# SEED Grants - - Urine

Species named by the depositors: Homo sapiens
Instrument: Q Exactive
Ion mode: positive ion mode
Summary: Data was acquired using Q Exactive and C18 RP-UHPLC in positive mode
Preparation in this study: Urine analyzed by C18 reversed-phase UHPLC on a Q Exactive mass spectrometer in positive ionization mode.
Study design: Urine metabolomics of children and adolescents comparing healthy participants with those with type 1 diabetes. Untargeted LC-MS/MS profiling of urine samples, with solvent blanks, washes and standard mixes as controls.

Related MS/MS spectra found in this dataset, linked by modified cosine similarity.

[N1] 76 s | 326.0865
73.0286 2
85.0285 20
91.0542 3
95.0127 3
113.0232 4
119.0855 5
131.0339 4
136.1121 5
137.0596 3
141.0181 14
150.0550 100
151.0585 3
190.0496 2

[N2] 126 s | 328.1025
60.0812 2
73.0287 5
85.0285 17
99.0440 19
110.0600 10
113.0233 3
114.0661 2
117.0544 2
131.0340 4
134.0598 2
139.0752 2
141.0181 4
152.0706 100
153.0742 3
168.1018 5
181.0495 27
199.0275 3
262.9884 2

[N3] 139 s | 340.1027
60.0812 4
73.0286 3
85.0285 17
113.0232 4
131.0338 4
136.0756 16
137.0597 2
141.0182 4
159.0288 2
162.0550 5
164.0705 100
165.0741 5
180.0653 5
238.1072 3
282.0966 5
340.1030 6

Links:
N2 vs N1: delta m/z 2.0160, +H2
N3 vs N1: delta m/z 14.0162, +CH2

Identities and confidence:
N2: Formula C14H17NO8, ion [M+H]+. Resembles Acetaminophen glucuronide (CC(=O)Nc1ccc(OC2OC(C(=O)O)C(O)C(O)C2O)cc1) but not peak for peak; possibly an isomer. (Organic oxygen compounds / Organooxygen compounds)
N1: Main product ions: 150.0550 C8H8NO2+, 141.0181 C6H5O4+, 119.0855 C9H11+, 113.0232 C5H5O3+, 85.0285 C4H5O2+. The ion is C14H16NO8+. Likely class: Organooxygen compounds.
N3: The ion is C15H18NO8+. Likely class: Organooxygen compounds.
